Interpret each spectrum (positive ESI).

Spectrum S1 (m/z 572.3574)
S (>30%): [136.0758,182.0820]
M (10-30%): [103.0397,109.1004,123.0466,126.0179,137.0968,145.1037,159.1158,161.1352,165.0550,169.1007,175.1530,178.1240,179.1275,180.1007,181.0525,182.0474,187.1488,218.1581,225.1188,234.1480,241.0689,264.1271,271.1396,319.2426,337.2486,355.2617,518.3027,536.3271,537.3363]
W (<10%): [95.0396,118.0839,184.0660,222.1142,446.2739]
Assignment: C33H50NO7+; most likely C33H49NO7 as [M+H]+. No structure assigned. Likely class: Steroids and steroid derivatives. It comes off at 2.4 min.
Peak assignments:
- 518.3027: C33H42O5+•
- 355.2617: C24H35O2+
- 319.2426: C24H31+
- 234.1480: C14H20NO2+
- 187.1488: C14H19+
- 182.0820: C9H12NO3+
- 181.0525: C12H7NO+•
- 169.1007: C13H13+
- 165.0550: C9H9O3+
- 159.1158: C12H15+
- 137.0968: C9H13O+
- 136.0758: C8H10NO+
- 126.0179: C5H4NO3+
- 109.1004: C8H13+
- 103.0397: C4H7O3+

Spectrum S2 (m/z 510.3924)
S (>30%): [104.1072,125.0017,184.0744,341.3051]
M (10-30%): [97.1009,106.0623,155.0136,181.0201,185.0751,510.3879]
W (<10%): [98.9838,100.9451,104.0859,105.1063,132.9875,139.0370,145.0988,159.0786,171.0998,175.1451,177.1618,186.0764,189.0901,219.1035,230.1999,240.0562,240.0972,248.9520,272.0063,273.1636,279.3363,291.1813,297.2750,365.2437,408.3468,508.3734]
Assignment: C26H57NO6P+; most likely C26H56NO6P as [M+H]+. No structure assigned. Likely class: Glycerophospholipids. It comes off at 4.6 min.
Peak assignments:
- 510.3879: C26H57NO6P+ (precursor)
- 408.3468: C25H46NO3+ loss of CH11O3P
- 365.2437: C18H38O5P+ loss of C8H19NO
- 341.3051: C21H41O3+ loss of C5H16NO3P
- 189.0901: C12H13O2+
- 184.0744: C5H15NO4P+
- 104.1072: C5H14NO+
- 98.9838: H4O4P+
- 97.1009: C7H13+

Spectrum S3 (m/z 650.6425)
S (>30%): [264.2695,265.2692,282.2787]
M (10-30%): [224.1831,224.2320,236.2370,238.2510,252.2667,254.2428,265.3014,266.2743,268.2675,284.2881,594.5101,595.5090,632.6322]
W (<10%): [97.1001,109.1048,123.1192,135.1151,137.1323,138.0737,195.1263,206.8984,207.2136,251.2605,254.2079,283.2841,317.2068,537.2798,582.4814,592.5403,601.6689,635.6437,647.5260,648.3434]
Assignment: Fragments are those of a ceramide. Mass fits Cer 18:1;O2/24:0, C42H83NO3, as [M+H]+. Double-bond positions are not determined. It comes off at 7.7 min.
Peak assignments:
- 632.6322: C42H82NO2+ loss of H2O
- 282.2787: C18H36NO+
- 264.2695: C18H34N+
- 236.2370: C16H30N+
- 137.1323: C10H17+

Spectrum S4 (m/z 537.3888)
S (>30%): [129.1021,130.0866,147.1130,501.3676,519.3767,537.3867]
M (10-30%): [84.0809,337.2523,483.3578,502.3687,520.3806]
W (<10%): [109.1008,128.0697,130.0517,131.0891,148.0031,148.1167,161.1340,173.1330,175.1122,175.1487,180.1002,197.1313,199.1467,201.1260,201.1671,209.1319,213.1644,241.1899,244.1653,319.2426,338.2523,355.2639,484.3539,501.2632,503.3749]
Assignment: C30H53N2O6+; most likely C30H52N2O6 as [M+H]+. No structure assigned. Likely class: Steroids and steroid derivatives. It comes off at 2.1 min.
Peak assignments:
- 537.3867: C30H53N2O6+ (precursor)
- 519.3767: C30H51N2O5+ loss of H2O
- 501.3676: C30H49N2O4+ loss of 2 H2O
- 484.3539: C26H48N2O6+•
- 483.3578: C30H47N2O3+ loss of 3 H2O
- 338.2523: C16H36NO6+ loss of C14H17N
- 241.1899: C13H25N2O2+
- 213.1644: C16H21+
- 209.1319: C16H17+
- 197.1313: C15H17+
- 175.1487: C13H19+
- 175.1122: C12H15O+
- 173.1330: C13H17+
- 147.1130: C6H15N2O2+
- 130.0866: C6H12NO2+
- 129.1021: C6H13N2O+
- 128.0697: C6H10NO2+
- 109.1008: C8H13+
- 84.0809: C5H10N+

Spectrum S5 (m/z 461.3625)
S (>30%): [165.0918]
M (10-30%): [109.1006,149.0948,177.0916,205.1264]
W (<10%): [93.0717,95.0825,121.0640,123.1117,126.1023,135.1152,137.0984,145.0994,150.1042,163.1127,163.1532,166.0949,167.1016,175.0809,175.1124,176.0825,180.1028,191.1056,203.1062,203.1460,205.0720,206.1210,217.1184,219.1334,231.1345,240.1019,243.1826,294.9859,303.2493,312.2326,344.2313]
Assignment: The ion is C29H49O4+. Likely class: Prenol lipids. It comes off at 4.6 min.
Peak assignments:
- 203.1062: C13H15O2+
- 191.1056: C12H15O2+
- 177.0916: C11H13O2+
- 175.1124: C12H15O+
- 165.0918: C10H13O2+
- 163.1127: C11H15O+
- 121.0640: C8H9O+
- 109.1006: C8H13+
Ranked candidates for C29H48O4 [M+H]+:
- 13'-carboxy-alpha-tocopherol, Cc1c(C)c2c(c(C)c1O)CCC(C)(CCCC(C)CCCC(C)CCCC(C)C(=O)O)O2 (0.39)
- not listed (0.61)

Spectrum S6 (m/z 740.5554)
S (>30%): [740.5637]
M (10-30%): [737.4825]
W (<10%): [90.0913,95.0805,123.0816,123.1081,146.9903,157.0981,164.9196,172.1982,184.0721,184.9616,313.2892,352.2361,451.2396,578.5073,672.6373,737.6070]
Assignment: Level 3: PC O-34:4 | C42H78NO7P | [M+H]+. It comes off at 7.2 min.
Peak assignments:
- 740.5637: C42H79NO7P+ (precursor)
- 313.2892: C23H37+
- 184.0721: C9H12O4+•
- 90.0913: C4H12NO+

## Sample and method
Sample origin: Mus musculus
Acquired on: impact
Study design: Fecal metabolomics of ApoE knockout mice kept under normal oxygen or hypoxia, with some animals also given antibiotics. The design tests how hypoxia and antibiotic treatment change the fecal metabolome.
Sample: genotype: ApoE knockout; material: feces
Title: ApoE-Knockout Mice Hypoxia Antibiotics
Repository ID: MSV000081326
